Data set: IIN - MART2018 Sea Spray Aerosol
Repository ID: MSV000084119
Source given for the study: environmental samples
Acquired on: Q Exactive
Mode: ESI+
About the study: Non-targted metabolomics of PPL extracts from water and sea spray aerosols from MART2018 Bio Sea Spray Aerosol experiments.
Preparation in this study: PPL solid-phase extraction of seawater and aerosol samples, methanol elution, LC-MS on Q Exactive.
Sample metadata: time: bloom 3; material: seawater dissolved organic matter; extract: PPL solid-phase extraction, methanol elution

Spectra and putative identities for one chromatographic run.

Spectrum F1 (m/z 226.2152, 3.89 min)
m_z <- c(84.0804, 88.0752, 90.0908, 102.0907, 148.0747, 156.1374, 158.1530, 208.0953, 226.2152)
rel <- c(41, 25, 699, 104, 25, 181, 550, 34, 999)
assignment <- c("C5H10N+", NA, "C4H12NO+", "C5H12NO+", NA, "C9H18NO+ loss of C5H10", "C9H20NO+ loss of C5H8", NA, "C14H28NO+ (precursor)")
Interpretation: Ion formula C14H28NO+; adduct and structure open. Estimated probability 0.99.

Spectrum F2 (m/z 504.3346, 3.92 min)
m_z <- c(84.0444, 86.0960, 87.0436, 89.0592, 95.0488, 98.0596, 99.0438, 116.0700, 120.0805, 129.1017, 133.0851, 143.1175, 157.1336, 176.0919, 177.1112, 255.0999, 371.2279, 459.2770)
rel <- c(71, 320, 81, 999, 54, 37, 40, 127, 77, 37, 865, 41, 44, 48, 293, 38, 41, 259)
assignment <- c(NA, NA, "C4H7O2+", "C4H9O2+", "C6H7O+", NA, "C5H7O2+", NA, NA, NA, "C6H13O3+", NA, NA, NA, "C8H17O4+", NA, NA, "C20H43O11+ loss of C2H7N")
Interpretation: Ion formula C22H50NO11+; adduct and structure open. Likely class: Organooxygen compounds. Estimated probability 0.97.

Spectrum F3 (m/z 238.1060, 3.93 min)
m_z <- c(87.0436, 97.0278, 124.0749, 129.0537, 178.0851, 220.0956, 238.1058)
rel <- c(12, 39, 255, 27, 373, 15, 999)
assignment <- c(NA, "C5H5O2+", "C7H10NO+", "C6H9O3+", "C10H12NO2+ loss of C2H4O2", "C12H14NO3+ loss of H2O", "C12H16NO4+ (precursor)")
Interpretation: Ion formula C12H16NO4+; adduct and structure open. Estimated probability 1.00.

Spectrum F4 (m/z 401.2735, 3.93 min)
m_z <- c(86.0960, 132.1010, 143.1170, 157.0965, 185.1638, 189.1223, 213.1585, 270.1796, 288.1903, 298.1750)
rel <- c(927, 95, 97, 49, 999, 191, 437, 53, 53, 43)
assignment <- c("C5H12N+", "C6H14NO2+", "C7H15N2O+", "C7H13N2O2+", "C10H21N2O+", "C8H17N2O3+", "C11H21N2O2+", "C13H24N3O3+", "C13H26N3O4+", "C14H24N3O4+")
Interpretation: Ion C19H37N4O5+, likely [M+H]+ of C19H36N4O5; structure open. Likely class: Polypeptides. Estimated probability 0.98.

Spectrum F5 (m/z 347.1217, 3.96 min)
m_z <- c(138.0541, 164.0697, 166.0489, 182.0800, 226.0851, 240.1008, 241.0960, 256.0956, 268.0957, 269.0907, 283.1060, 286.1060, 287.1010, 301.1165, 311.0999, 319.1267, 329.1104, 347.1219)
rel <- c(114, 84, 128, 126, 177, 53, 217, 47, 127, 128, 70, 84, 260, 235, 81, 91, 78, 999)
assignment <- c("C7H8NO2+", "C9H10NO2+", "C8H8NO3+", "C9H12NO3+", "C14H12NO2+", "C15H14NO2+", "C14H13N2O2+", "C15H14NO3+ loss of C2H5NO3", "C16H14NO3+ loss of CH5NO3", "C15H13N2O3+ loss of C2H6O3", "C16H15N2O3+ loss of CH2O2 + H2O", "C16H16NO4+ loss of CH3NO2", "C15H15N2O4+ loss of C2H4O2", "C16H17N2O4+ loss of CH2O2", "C17H15N2O4+ loss of 2 H2O", "C16H19N2O5+ loss of CO", "C17H17N2O5+ loss of H2O", "C17H19N2O6+ (precursor)")
Interpretation: Ion C17H19N2O6+, likely [M+H]+ of C17H18N2O6; structure open. Estimated probability 0.81.

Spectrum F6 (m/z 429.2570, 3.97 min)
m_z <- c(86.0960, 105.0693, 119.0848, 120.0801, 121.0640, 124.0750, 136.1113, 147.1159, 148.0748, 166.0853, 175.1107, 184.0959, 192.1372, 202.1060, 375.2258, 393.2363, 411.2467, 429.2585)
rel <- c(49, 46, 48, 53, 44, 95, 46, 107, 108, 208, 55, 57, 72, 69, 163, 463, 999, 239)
assignment <- c("C5H12N+", "C8H9+", "C9H11+", "C8H10N+", "C8H9O+", "C7H10NO+", "C9H14N+", "C11H15+", "C9H10NO+", "C9H12NO2+", "C12H15O+", "C9H14NO3+", "C12H18NO+", "C9H16NO4+", "C21H31N2O4+ loss of 3 H2O", "C21H33N2O5+ loss of 2 H2O", "C21H35N2O6+ loss of H2O", "C21H37N2O7+ (precursor)")
Interpretation: Ion C21H37N2O7+, likely [M+H]+ of C21H36N2O7; structure open. Estimated probability 0.98.

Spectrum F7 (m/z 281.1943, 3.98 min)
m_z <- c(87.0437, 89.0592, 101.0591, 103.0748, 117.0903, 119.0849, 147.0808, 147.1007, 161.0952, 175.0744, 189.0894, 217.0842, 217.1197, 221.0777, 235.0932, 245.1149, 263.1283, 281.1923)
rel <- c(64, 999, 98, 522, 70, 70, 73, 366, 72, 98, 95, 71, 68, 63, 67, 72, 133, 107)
assignment <- c("C4H7O2+", "C4H9O2+", "C5H9O2+", "C5H11O2+", "C6H13O2+", "C9H11+", NA, "C7H15O3+", NA, NA, NA, NA, NA, NA, NA, NA, NA, "C13H29O6+ (precursor)")
Interpretation: Ion C13H29O6+, likely [M+H]+ of C13H28O6; structure open. Likely class: Organooxygen compounds. Estimated probability 0.98.

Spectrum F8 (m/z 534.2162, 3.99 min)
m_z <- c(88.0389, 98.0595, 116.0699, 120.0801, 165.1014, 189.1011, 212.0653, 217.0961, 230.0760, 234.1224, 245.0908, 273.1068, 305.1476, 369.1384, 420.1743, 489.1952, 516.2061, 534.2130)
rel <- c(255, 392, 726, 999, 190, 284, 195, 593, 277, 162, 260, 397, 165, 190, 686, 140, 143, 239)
assignment <- c("C3H6NO2+", "C5H8NO+", "C5H10NO2+", "C8H10N+", "C9H13N2O+", "C11H13N2O+", "C8H10N3O4+", "C12H13N2O2+", "C8H12N3O5+", "C12H16N3O2+", "C13H13N2O3+", "C11H17N2O6+", "C16H21N2O4+", "C15H21N4O7+", "C20H26N3O7+", "C23H29N4O8+ loss of CH3NO", "C24H30N5O8+ loss of H2O", "C24H32N5O9+ (precursor)")
Interpretation: Ion C24H32N5O9+, likely [M+H]+ of C24H31N5O9; structure open. Estimated probability 0.99.

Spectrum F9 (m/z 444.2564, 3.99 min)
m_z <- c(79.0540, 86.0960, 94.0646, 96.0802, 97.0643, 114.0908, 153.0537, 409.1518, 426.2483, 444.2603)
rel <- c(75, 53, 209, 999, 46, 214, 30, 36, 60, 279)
assignment <- c("C6H7+", "C5H12N+", "C6H8N+", "C6H10N+", "C6H9O+", "C6H12NO+", NA, NA, NA, "C22H38NO8+ (precursor)")
Interpretation: Best ion formula, uncertain: C22H38NO8+. Estimated probability 0.55.

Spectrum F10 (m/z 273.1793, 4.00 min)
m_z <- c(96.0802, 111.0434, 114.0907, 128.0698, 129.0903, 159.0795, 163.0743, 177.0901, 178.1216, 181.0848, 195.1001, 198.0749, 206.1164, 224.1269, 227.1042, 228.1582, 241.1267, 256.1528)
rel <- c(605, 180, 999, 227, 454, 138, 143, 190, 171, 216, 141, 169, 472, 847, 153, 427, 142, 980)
assignment <- c("C6H10N+", "C6H7O2+", "C6H12NO+", "C6H10NO2+", "C7H13O2+", "C11H11O+", "C10H11O2+", "C11H13O2+ loss of C2H12N2O2", "C11H16NO+ loss of C2H9NO3", "C10H13O3+ loss of C3H12N2O", "C11H15O3+ loss of C2H10N2O", NA, "C12H16NO2+ loss of CH9NO2", "C12H18NO3+ loss of CH7NO", NA, "C12H22NO3+ loss of CH3NO", NA, "C13H22NO4+ loss of NH3")
Interpretation: Ion C13H25N2O4+, likely [M+H]+ of C13H24N2O4; structure open. Estimated probability 0.94.

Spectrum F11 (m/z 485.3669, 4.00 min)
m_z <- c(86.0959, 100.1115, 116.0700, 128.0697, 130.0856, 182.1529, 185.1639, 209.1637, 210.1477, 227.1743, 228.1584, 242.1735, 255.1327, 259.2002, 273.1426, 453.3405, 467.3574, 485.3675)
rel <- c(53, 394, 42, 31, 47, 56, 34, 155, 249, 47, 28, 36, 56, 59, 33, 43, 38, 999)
assignment <- c("C5H12N+", "C6H14N+", "C5H10NO2+", "C6H10NO2+", "C6H12NO2+", "C11H20NO+", "C10H21N2O+", "C12H21N2O+", "C12H20NO2+", "C12H23N2O2+", "C12H22NO3+", "C13H24NO3+", "C12H19N2O4+", "C13H27N2O3+", "C12H21N2O5+", "C24H45N4O4+ loss of CH4O", "C25H47N4O4+ loss of H2O", "C25H49N4O5+ (precursor)")
Interpretation: Ion C25H49N4O5+, likely [M+H]+ of C25H48N4O5; structure open. Estimated probability 0.89.

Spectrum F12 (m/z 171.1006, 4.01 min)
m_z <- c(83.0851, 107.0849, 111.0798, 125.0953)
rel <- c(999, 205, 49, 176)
assignment <- c("C6H11+ loss of C3H4O3", "C8H11+ loss of CH2O2 + H2O", "C7H11O+ loss of C2H4O2", "C8H13O+ loss of CH2O2")
Interpretation: Ion formula C9H15O3+; adduct and structure open. Likely class: Lactones. Estimated probability 1.00.

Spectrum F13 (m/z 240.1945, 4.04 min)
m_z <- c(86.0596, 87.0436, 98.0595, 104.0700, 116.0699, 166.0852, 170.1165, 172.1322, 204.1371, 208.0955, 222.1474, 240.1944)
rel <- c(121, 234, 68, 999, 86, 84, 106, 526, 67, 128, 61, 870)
assignment <- c("C4H8NO+", "C4H7O2+", "C5H8NO+", "C4H10NO2+", "C5H10NO2+", NA, "C9H16NO2+ loss of C5H10", "C9H18NO2+ loss of C5H8", NA, NA, NA, "C14H26NO2+ (precursor)")
Interpretation: Ion C14H26NO2+, likely [M+H]+ of C14H25NO2; structure open. Estimated probability 0.91.
Chance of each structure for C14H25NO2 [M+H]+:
- CC(C)=CCN(CC=C(C)C)CCCC(=O)O (in silico): 11%
- other: 89%

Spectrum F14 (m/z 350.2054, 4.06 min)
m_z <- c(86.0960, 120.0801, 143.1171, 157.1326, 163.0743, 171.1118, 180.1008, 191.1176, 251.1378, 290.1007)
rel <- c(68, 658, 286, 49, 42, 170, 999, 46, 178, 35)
assignment <- c("C5H12N+", "C8H10N+", "C7H15N2O+", "C8H17N2O+", "C10H11O2+", "C8H15N2O2+", "C10H14NO2+", "C11H15N2O+", "C13H19N2O3+ loss of C5H9NO", NA)
Interpretation: Ion C18H28N3O4+, likely [M+H]+ of C18H27N3O4; structure open. Estimated probability 0.98.

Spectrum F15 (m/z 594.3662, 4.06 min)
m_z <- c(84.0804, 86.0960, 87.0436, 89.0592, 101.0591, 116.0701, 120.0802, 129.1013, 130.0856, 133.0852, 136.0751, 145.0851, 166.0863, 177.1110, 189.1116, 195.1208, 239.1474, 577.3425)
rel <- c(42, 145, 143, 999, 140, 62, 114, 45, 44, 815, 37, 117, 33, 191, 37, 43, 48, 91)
assignment <- c(NA, NA, "C4H7O2+", "C4H9O2+", "C5H9O2+", NA, NA, NA, NA, "C6H13O3+", NA, "C7H13O3+", NA, "C8H17O4+", NA, "C8H19O5+", "C10H23O6+", NA)
Interpretation: Ion C25H56NO14+, likely [M+NH4]+ of C25H52O14; structure open. Likely class: Glycerolipids. Estimated probability 0.94.
Chance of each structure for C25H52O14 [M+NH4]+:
- OCCOCCOCCOCCOCCOCCOCC(O)COCCOCCOCCOCCOCCO (in silico): 7%
- OCCOCCOCCOCCOCCOCCOCCOCCOCCOCCOCCOCC(O)CO (in silico): 5%
- COC(O)COCCOCCOCCOCCOCCOCCOCCOCCOCCOCCOCCO: 4%
- OCCOCCOCCOCCOCCOCCOCCOCC(O)COCCOCCOCCOCCO (in silico): 3%
- other: 81%

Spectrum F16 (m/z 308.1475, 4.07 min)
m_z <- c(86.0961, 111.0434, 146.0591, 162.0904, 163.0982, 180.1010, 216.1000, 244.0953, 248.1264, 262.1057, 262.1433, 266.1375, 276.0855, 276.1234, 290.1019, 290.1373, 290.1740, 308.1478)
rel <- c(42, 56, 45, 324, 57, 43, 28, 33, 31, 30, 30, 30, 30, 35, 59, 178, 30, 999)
assignment <- c("C5H12N+", "C6H7O2+", "C9H8NO+", "C10H12NO+", "C10H13NO+•", "C10H14NO2+", "C13H14NO2+ loss of C3H8O3", "C14H14NO3+ loss of C2H8O2", "C14H18NO3+ loss of C2H4O2", "C14H16NO4+ loss of C2H6O", NA, "C14H20NO4+ loss of C2H2O", NA, NA, NA, "C16H20NO4+ loss of H2O", NA, "C16H22NO5+ (precursor)")
Interpretation: Ion formula C16H22NO5+; adduct and structure open. Estimated probability 1.00.

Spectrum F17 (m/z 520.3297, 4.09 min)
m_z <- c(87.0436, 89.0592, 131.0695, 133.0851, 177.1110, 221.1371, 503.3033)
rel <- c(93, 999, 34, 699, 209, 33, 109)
assignment <- c("C4H7O2+", "C4H9O2+ from *CCOCCO", "C6H11O3+", "C6H13O3+ from *CCOCCOCCO", "C8H17O4+ from *CCOCCOCCOCCO", "C10H21O5+ from *CCOCCOCCOCCOCCO", "C22H47O12+ loss of NH3")
Interpretation: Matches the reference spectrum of undecaethylene glycol. Formula C22H46O12, ion [M+NH4]+, structure OCCOCCOCCOCCOCCOCCOCCOCCOCCOCCOCCO.

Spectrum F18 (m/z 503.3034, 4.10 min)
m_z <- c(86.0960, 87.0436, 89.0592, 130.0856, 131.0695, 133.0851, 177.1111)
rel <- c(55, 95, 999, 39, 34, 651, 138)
assignment <- c(NA, "C4H7O2+", "C4H9O2+ from *CCOCCO", NA, "C6H11O3+", "C6H13O3+ from *CCOCCOCCO", "C8H17O4+ from *CCOCCOCCOCCO")
Interpretation: [M+H]+ of undecaethylene glycol (C22H46O12); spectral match. OCCOCCOCCOCCOCCOCCOCCOCCOCCOCCOCCO

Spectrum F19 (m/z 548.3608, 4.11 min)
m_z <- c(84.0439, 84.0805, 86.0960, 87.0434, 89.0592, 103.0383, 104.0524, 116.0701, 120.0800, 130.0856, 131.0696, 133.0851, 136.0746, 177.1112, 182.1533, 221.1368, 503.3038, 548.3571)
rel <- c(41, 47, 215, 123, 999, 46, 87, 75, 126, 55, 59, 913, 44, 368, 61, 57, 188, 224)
assignment <- c(NA, NA, NA, "C4H7O2+", "C4H9O2+", "C4H7O3+", NA, NA, NA, NA, "C6H11O3+", "C6H13O3+", NA, "C8H17O4+", "C11H20NO+", "C10H21O5+", "C22H47O12+ loss of C2H7N", "C24H54NO12+ (precursor)")
Interpretation: Ion formula C24H54NO12+; adduct and structure open. Estimated probability 0.97.

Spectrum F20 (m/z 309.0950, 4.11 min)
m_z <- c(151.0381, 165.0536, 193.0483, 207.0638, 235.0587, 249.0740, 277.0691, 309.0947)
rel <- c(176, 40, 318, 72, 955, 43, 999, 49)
assignment <- c("C8H7O3+", "C9H9O3+", "C10H9O4+", "C11H11O4+", "C12H11O5+ loss of C3H6O2", "C13H13O5+ loss of C2H4O2", "C14H13O6+ loss of CH4O", "C15H17O7+ (precursor)")
Interpretation: Ion formula C15H17O7+; adduct and structure open. Estimated probability 0.98.

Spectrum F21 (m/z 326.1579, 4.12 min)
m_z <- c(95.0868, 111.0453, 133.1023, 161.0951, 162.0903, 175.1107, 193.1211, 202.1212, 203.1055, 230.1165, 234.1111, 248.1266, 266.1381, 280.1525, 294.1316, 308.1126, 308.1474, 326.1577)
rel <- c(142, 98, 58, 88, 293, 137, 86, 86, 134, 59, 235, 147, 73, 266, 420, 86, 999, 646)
assignment <- c(NA, NA, NA, "C11H13O+", "C10H12NO+", "C12H15O+", "C12H17O2+", "C13H16NO+", "C13H15O2+", "C14H16NO2+ loss of C2H8O4", "C13H16NO3+ loss of C3H8O3", "C14H18NO3+ loss of C2H6O3", NA, "C15H22NO4+ loss of CH2O2", "C15H20NO5+ loss of CH4O", NA, "C16H22NO5+ loss of H2O", "C16H24NO6+ (precursor)")
Interpretation: Ion C16H24NO6+, likely [M+H]+ of C16H23NO6; structure open. Estimated probability 0.91.

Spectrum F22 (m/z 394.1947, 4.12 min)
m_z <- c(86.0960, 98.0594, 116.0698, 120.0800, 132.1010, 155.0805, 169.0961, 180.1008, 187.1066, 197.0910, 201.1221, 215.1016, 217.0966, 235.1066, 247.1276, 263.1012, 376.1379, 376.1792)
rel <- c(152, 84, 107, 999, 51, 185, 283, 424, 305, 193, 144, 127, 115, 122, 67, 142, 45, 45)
assignment <- c("C5H12N+", "C5H8NO+", "C5H10NO2+", "C8H10N+", "C6H14NO2+", "C7H11N2O2+", "C8H13N2O2+", "C10H14NO2+", "C8H15N2O3+", "C9H13N2O3+", "C9H17N2O3+", "C9H15N2O4+", "C12H13N2O2+", "C12H15N2O3+", "C10H19N2O5+", "C13H15N2O4+", NA, NA)
Interpretation: Ion C19H28N3O6+, likely [M+H]+ of C19H27N3O6; structure open. Estimated probability 0.97.

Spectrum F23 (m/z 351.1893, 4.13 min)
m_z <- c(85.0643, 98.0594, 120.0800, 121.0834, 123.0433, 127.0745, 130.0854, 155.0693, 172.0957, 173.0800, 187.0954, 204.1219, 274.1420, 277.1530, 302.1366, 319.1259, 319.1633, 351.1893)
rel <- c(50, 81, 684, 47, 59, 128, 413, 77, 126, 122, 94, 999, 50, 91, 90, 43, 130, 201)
assignment <- c("C5H9O+", "C5H8NO+", "C8H10N+", NA, "C7H7O2+", "C7H11O2+", "C6H12NO2+", "C8H11O3+", "C8H14NO3+", "C8H13O4+", "C9H15O4+", "C9H18NO4+", "C16H20NO3+ loss of C2H7NO2", "C15H21N2O3+ loss of C3H6O2", "C17H20NO4+ loss of CH7NO", NA, "C17H23N2O4+ loss of CH4O", "C18H27N2O5+ (precursor)")
Interpretation: Ion C18H27N2O5+, likely [M+H]+ of C18H26N2O5; structure open. Likely class: Carboxylic acids and derivatives. Estimated probability 0.97.

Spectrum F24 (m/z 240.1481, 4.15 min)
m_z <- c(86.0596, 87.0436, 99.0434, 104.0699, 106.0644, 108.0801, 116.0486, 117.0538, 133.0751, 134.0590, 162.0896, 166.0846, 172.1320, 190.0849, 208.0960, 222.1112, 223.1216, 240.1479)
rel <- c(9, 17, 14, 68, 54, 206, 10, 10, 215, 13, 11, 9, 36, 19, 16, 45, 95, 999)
assignment <- c(NA, NA, NA, NA, "C7H8N+", "C7H10N+", "C8H6N+", NA, "C8H9N2+", NA, NA, NA, NA, NA, NA, NA, "C15H15N2+ loss of NH3", "C15H18N3+ (precursor)")
Interpretation: Ditolylguanidine, Cc1ccccc1N=C(N)Nc1ccccc1C or a close isomer (C15H17N3, [M+H]+). Estimated probability 0.93.
Chance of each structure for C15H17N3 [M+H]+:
- Ditolylguanidine, Cc1ccccc1N=C(N)Nc1ccccc1C: 41%
- other: 59%

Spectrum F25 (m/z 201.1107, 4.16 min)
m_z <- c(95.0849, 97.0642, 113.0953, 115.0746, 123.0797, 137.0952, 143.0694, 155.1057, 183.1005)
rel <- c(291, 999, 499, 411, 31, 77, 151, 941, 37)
assignment <- c("C7H11+", "C6H9O+", "C7H13O+ loss of C3H4O3", "C6H11O2+ loss of C4H6O2", NA, "C9H13O+ loss of CH2O2 + H2O", "C7H11O3+ loss of C3H6O", "C9H15O2+ loss of CH2O2", NA)
Interpretation: Ion formula C10H17O4+; adduct and structure open. Estimated probability 0.99.

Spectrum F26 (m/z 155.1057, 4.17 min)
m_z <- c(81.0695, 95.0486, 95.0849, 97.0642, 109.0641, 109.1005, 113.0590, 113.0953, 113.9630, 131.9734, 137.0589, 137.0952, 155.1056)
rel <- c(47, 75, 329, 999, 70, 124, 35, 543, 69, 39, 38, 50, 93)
assignment <- c("C6H9+ loss of C3H6O2", "C6H7O+ loss of C3H8O", "C7H11+ loss of C2H4O2", "C6H9O+ loss of C3H6O", "C7H9O+ loss of C2H6O", "C8H13+ loss of CH2O2", NA, "C7H13O+ loss of C2H2O", NA, NA, NA, "C9H13O+ loss of H2O", "C9H15O2+ (precursor)")
Interpretation: Ion formula C9H15O2+; adduct and structure open. Estimated probability 1.00. Co-elutes with F25, which gives this ion as a fragment: possibly formed in the source.

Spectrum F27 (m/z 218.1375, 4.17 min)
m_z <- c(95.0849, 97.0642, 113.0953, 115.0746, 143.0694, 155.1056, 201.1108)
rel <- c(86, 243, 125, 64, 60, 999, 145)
assignment <- c("C7H11+", "C6H9O+", "C7H13O+", "C6H11O2+", "C7H11O3+ loss of C3H9NO", "C9H15O2+ loss of CH5NO2", "C10H17O4+ loss of NH3")
Interpretation: Ion formula C10H20NO4+; adduct and structure open. Estimated probability 1.00.

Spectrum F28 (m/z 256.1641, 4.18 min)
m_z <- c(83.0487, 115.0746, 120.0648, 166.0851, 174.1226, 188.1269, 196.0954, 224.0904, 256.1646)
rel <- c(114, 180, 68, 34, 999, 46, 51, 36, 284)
assignment <- c("C5H7O+", "C6H11O2+", "C4H10NO3+", NA, "C7H16N3O2+ loss of C5H6O", "C9H18NO3+ loss of C3H4N2", "C10H14NO3+ loss of C2H8N2", NA, "C12H22N3O3+ (precursor)")
Interpretation: Level 4: C12H21N3O3 | [M+H]+.

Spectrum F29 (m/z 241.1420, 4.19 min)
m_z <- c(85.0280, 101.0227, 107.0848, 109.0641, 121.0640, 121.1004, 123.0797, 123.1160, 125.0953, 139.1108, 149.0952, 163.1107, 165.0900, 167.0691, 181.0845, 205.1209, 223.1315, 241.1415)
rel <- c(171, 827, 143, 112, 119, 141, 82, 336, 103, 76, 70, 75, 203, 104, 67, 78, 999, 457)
assignment <- c("C4H5O2+", "C4H5O3+", "C8H11+", "C7H9O+", "C8H9O+", "C9H13+", "C8H11O+", "C9H15+", "C8H13O+", "C9H15O+", "C10H13O+ loss of C3H8O3", "C11H15O+ loss of C2H6O3", "C10H13O2+ loss of C3H8O2", "C9H11O3+ loss of C4H10O", "C10H13O3+ loss of C3H8O", "C13H17O2+ loss of 2 H2O", "C13H19O3+ loss of H2O", "C13H21O4+ (precursor)")
Interpretation: Ion C13H21O4+, likely [M+H]+ of C13H20O4; structure open. Estimated probability 0.95.
